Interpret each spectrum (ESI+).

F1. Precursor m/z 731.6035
60.0814 6 C3H10N+
71.0735 3
86.0968 28 C5H12N+
98.9845 3
104.1073 2
124.9999 20 C2H6O4P+
184.0732 100 C5H15NO4P+
185.0762 1
Result: sphingomyelin; SM 36:1;O2; C41H83N2O6P; [M+H]+. RT 3.6 min.

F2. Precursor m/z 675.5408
60.0815 6 C3H10N+
71.0736 3
86.0969 30 C5H12N+
98.9843 2
104.1072 3
124.9999 20 C2H6O4P+
184.0733 100 C5H15NO4P+
Result: Fragments are those of a sphingomyelin. Mass fits SM 32:1;O2, C37H75N2O6P, as [M+H]+. RT 3.5 min.

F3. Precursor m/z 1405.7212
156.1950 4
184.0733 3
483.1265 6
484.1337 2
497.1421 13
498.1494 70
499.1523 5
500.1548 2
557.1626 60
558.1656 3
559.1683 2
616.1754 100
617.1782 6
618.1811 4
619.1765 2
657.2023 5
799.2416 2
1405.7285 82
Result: No confident match or formula. RT 3.3 min.

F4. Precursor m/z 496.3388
57.0706 3
60.0815 10 C3H10N+
71.0735 4
71.0861 2
86.0969 38 C5H12N+
89.0602 1
98.9846 3
104.1073 55 C5H14NO+
124.9999 21 C2H6O4P+
184.0734 100 C5H15NO4P+
311.2596 1
313.2744 1
478.3291 5 C24H49NO6P+ (loss of H2O)
496.3394 28 precursor
Result: lysophosphatidylcholine; LPC 16:0; C24H50NO7P; [M+H]+. RT 3.2 min.

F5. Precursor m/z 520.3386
60.0815 8 C3H10N+
67.0549 2
69.0705 1
71.0736 3
81.0705 2
82.0656 2
86.0969 34 C5H12N+
95.0860 2
98.9845 3
104.1073 31 C5H14NO+
124.9999 21 C2H6O4P+
184.0733 100 C5H15NO4P+
264.2682 9 C18H34N+
502.3289 3
520.3399 16 precursor
Result: Lipid: LPC 18:2 (C26H50NO7P, [M+H]+). RT 3.4 min.

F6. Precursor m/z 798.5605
56.0501 1
60.0815 6 C3H10N+
67.0549 1
71.0735 3
81.0704 1
86.0969 34 C5H12N+
98.9845 3
104.1074 3
124.9999 21 C2H6O4P+
184.0733 100 C5H15NO4P+
185.0771 2
798.5586 3 precursor
Result: [M+H]+ of PC 36:4;O, C44H80NO9P. RT 3.6 min.

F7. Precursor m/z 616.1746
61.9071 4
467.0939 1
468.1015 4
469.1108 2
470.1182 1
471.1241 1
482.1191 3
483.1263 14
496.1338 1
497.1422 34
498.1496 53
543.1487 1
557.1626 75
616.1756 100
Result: Unassigned. RT 3.6 min.

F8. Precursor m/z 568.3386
57.0705 1
60.0815 10 C3H10N+
67.0549 2
71.0736 4
79.0548 2
81.0704 2
86.0969 40 C5H12N+
91.0546 3
93.0704 1
95.0857 1
98.9846 4
104.1073 35 C5H14NO+
124.9999 25 C2H6O4P+
184.0734 100 C5H15NO4P+
341.3035 1
383.2567 2
550.3284 3
568.3387 14 precursor
Result: Lipid: LPC 22:6 (C30H50NO7P, [M+H]+). RT 3.1 min.

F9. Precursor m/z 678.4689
57.0706 1
60.0815 5 C3H10N+
71.0735 3
71.0861 1
86.0969 28 C5H12N+
89.0601 3
98.9846 2
104.1074 2
124.9999 18 C2H6O4P+
133.0861 2
184.0471 1
184.0733 100 C5H15NO4P+
678.4699 7 precursor
Result: The ion is C35H69NO9P+. RT 3.2 min.

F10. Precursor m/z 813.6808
60.0815 6 C3H10N+
70.0658 2
71.0735 3
72.0814 2
84.0813 2
86.0969 32 C5H12N+
87.1001 1
98.9845 3
104.1074 2
110.0715 3
125.0000 21 C2H6O4P+
184.0734 100 C5H15NO4P+
185.0770 3
628.5384 1
Result: sphingomyelin; SM 42:2;O2; C47H93N2O6P; [M+H]+. RT 3.1 min.

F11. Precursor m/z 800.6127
60.0815 6 C3H10N+
71.0735 3
86.0969 32 C5H12N+
98.9845 3
104.1073 2
124.9999 20 C2H6O4P+
184.0733 100 C5H15NO4P+
800.6246 1 precursor
Result: The ion is C45H87NO8P+. RT 3.3 min.

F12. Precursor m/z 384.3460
55.0550 15 C4H7+
57.0706 17 C4H9+
67.0548 8 C5H7+
69.0705 28 C5H9+
71.0861 10 C5H11+
81.0704 14 C6H9+
83.0860 22 C6H11+
93.0703 7 C7H9+
95.0858 13 C7H11+
97.1015 16 C7H13+
100.0761 7 C5H10NO+
109.1017 7 C8H13+
111.1171 6 C8H15+
121.1011 7 C9H13+
135.1169 6 C10H15+
303.3036 8
321.3145 19 C22H41O+ (loss of CH5NO2)
338.3413 100 C22H44NO+ (loss of CH2O2)
Result: C23H46NO3+; most likely C23H45NO3 as [M+H]+. No structure assigned. RT 3.3 min.

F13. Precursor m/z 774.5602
60.0815 6 C3H10N+
67.0548 2
71.0735 3
79.0547 1
81.0703 2
86.0968 30 C5H12N+
91.0546 1
93.0702 1
95.0859 1
98.9845 3
104.1073 2
124.9999 20 C2H6O4P+
184.0733 100 C5H15NO4P+
185.0768 2
385.2731 4
390.2763 1
774.5652 2 precursor
Result: The ion is C42H81NO9P+. RT 3.6 min.

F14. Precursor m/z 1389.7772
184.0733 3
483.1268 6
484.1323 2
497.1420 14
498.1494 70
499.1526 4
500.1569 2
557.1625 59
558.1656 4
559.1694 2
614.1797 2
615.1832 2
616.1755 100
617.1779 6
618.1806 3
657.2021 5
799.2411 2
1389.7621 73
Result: No confident match or formula. RT 3.4 min.

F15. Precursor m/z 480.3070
55.0550 9 C4H7+
57.0342 5 C3H5O+
57.0705 5 C4H9+
62.0607 11 C2H8NO+
67.0548 9 C5H7+
69.0705 16 C5H9+
79.0549 5 C6H7+
81.0704 8 C6H9+
83.0860 11 C6H11+
86.0967 5
93.0703 5 C7H9+
95.0859 11 C7H11+
97.1014 4 C7H13+
104.1073 4
109.1014 4 C8H13+
121.1013 5 C9H13+
308.2939 7 C20H38NO+ (loss of C3H9O6P)
339.2888 100 C21H39O3+ (loss of C2H8NO4P)
Result: lysophosphatidylethanolamine; LPE 18:1; C23H46NO7P; [M+H]+. RT 3.5 min.

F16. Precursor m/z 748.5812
60.0815 6 C3H10N+
67.0549 4 C5H7+
70.0657 4
71.0735 3
72.0813 2
79.0547 3
81.0703 3
84.0812 3
86.0969 32 C5H12N+
91.0546 4 C7H7+
93.0703 3
95.0859 2
98.9845 3
110.0715 4
124.9999 19 C2H6O4P+
184.0733 100 C5H15NO4P+
364.2604 3
385.2732 11
Result: Lipid: PC 33:0 (C41H82NO8P, [M+H]+). RT 3.1 min.

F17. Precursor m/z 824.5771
60.0815 6 C3H10N+
67.0548 1
71.0735 3
81.0702 1
86.0969 32 C5H12N+
91.0545 1
95.0859 1
98.9844 3
104.1072 3
124.9999 19 C2H6O4P+
184.0733 100 C5H15NO4P+
185.0769 2
765.4889 1
806.5643 1
824.5745 3 precursor
Result: [M+H]+ of PC 38:5;O, C46H82NO9P. RT 3.6 min.

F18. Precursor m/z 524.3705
55.0550 4
57.0706 4
60.0815 16 C3H10N+
69.0705 5 C5H9+
71.0736 6
81.0705 4
83.0861 3
86.0969 51 C5H12N+
88.0398 8 C3H6NO2+
95.0859 4
98.9845 8 H4O4P+
104.1073 91 C5H14NO+
106.0501 4
125.0000 29 C2H6O4P+
184.0734 100 C5H15NO4P+
339.2890 19 C21H39O3+ (loss of C5H16NO4P)
506.3608 8 C26H53NO6P+ (loss of H2O)
524.3708 41 precursor
Result: Lipid: LPC 18:0 (C26H54NO7P, [M+H]+). RT 3.2 min.

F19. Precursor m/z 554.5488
57.0705 15 C4H9+
67.0549 3 C5H7+
69.0705 3 C5H9+
70.0657 13
71.0861 8 C5H11+
81.0703 3 C6H9+
83.0861 2 C6H11+
85.1015 3 C6H13+
88.0761 21
95.0860 2 C7H11+
97.1017 2 C7H13+
102.0917 10
270.2786 33 C17H36NO+
283.2627 14 C18H35O2+
288.2900 3 C17H38NO2+
298.3102 12 C19H40NO+
311.2937 38 C20H39O2+
554.5502 100 precursor
Result: The ion is C35H72NO3+. RT 3.6 min.

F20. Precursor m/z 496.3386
57.0706 2
58.0659 1
60.0815 12 C3H10N+
71.0736 4
71.0861 1
81.0704 1
83.0860 1
86.0969 44 C5H12N+
95.0858 1
98.9846 3
104.1073 70 C5H14NO+
124.9999 24 C2H6O4P+
184.0733 100 C5H15NO4P+
311.2574 3
313.2738 1
478.3286 7 C24H49NO6P+ (loss of H2O)
481.1152 1
496.3393 35 precursor
Result: Level 3: LPC 16:0 | C24H50NO7P | [M+H]+. RT 3.6 min.

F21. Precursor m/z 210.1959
70.0657 5 C4H8N+ (loss of C8H16N2)
72.0814 16 C4H10N+ (loss of C8H14N2)
96.0812 4
97.0764 13 C5H9N2+ (loss of C7H15N)
98.0967 9 C6H12N+ (loss of C6H12N2)
100.1124 9 C6H14N+ (loss of C6H10N2)
110.0835 1
111.0918 11 C6H11N2+ (loss of C6H13N)
122.0964 2
124.0996 1
125.1075 3
139.1230 100 C8H15N2+ (loss of C4H9N)
167.1543 9 C10H19N2+ (loss of C2H5N)
210.1975 8 precursor
Result: The ion is C12H24N3+. RT 3.5 min.

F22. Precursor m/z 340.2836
55.0550 10 C4H7+
57.0706 4 C4H9+
60.0451 19 C2H6NO+
67.0549 8 C5H7+
69.0705 17 C5H9+
81.0704 10 C6H9+
83.0860 11 C6H11+
93.0701 3 C7H9+
95.0859 11 C7H11+
97.1017 7 C7H13+
107.0861 3 C8H11+
109.1013 6 C8H13+
133.1011 3 C10H13+
142.1591 6 C9H20N+ (loss of C11H18O3)
263.2369 3 C18H31O+ (loss of C2H7NO2)
280.2632 14 C18H34NO+ (loss of C2H4O2)
298.2735 22 C18H36NO2+ (loss of C2H2O)
340.2845 100 precursor
Result: C20H38NO3+; most likely C20H37NO3 as [M+H]+. No structure assigned. RT 3.1 min.

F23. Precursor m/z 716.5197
55.0550 8 C4H7+
57.0706 17 C4H9+
63.9454 5
67.0548 29 C5H7+
69.0705 11 C5H9+
71.0861 11 C5H11+
79.0547 7 C6H7+
81.0704 29 C6H9+
83.0860 8 C6H11+
85.1016 6 C6H13+
93.0702 7 C7H9+
95.0859 25 C7H11+
97.1015 5 C7H13+
107.0858 4
109.1014 10 C8H13+
184.0733 6 C5H15NO4P+
306.2786 4 C20H36NO+
575.5026 100 C37H67O4+ (loss of C2H8NO4P)
Result: The ion is C39H75NO8P+. RT 3.6 min.

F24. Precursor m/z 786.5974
60.0815 6 C3H10N+
71.0735 3
86.0969 29 C5H12N+
98.9845 3
104.1073 2
124.9999 20 C2H6O4P+
184.0733 100 C5H15NO4P+
786.5996 2 precursor
Result: Lipid: PC 36:2 (C44H84NO8P, [M+H]+). RT 3.4 min.

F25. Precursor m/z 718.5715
57.0706 1
60.0815 6 C3H10N+
71.0736 3
81.0704 1
86.0969 28 C5H12N+
95.0858 1
98.9845 2
104.1073 2
124.9999 19 C2H6O4P+
184.0733 100 C5H15NO4P+
185.0769 2
577.5148 4
718.5782 3 precursor
Result: ether phosphatidylcholine; PC O-32:1; C40H80NO7P; [M+H]+. RT 3.2 min.

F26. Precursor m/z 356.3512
55.0550 20 C4H7+
57.0706 28 C4H9+
67.0548 11 C5H7+
69.0705 36 C5H9+
71.0862 11 C5H11+
81.0705 19 C6H9+
83.0860 28 C6H11+
93.0701 11 C7H9+
95.0860 18 C7H11+
97.1016 23 C7H13+
107.0859 8 C8H11+
109.1015 9 C8H13+
111.1173 10 C8H15+
114.0915 8 C6H12NO+
135.1172 8 C10H15+
321.3152 25 C22H41O+ (loss of H2O + NH3)
338.3414 100 C22H44NO+ (loss of H2O)
338.3766 8
Result: The ion is C22H46NO2+. RT 3.2 min.

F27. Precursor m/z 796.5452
57.0706 1
60.0815 6 C3H10N+
67.0548 2
71.0735 4
79.0548 1
81.0704 2
86.0969 33 C5H12N+
91.0546 1
95.0860 1
98.9845 3
104.1073 3
124.9999 21
146.9816 2
184.0733 100
737.4889 1
796.5416 3 precursor
Result: The ion is C42H80NNaO9P+. Likely class: Glycerophospholipids. This ion alone may not settle the call. RT 3.4 min.

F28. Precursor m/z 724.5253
55.0550 14 C4H7+
67.0549 40 C5H7+
69.0705 18 C5H9+
79.0548 32 C6H7+
81.0704 34 C6H9+
86.0969 16 C5H12N+
91.0547 40 C7H7+
93.0703 31 C7H9+
95.0859 28 C7H11+
105.0702 22 C8H9+
107.0858 13 C8H11+
119.0857 19 C9H11+
133.1012 11 C10H13+
184.0734 34 C5H15NO4P+
203.1793 11 C15H23+
266.2838 16 C18H36N+
361.2733 100 C23H37O3+
364.2607 38 C18H39NO4P+
Result: The ion is C41H75NO7P+. Likely class: Glycerophospholipids. RT 3.2 min.

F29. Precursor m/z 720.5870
60.0814 6 C3H10N+
71.0735 3
86.0968 28 C5H12N+
98.9845 2
104.1073 2
124.9999 19 C2H6O4P+
184.0733 100 C5H15NO4P+
720.5891 3 precursor
Result: [M+H]+ of PC O-32:0, C40H82NO7P (rule-based lipid annotation). RT 3.6 min.

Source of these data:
Organism or sample type: Golden Syrian hamster
Acquired on: Q Exactive Plus
Sample: method: C8 column, positive mode, Q Exactive Plus; material: spleen; treatment: antibiotics; health: infected with Leishmania donovani
Title: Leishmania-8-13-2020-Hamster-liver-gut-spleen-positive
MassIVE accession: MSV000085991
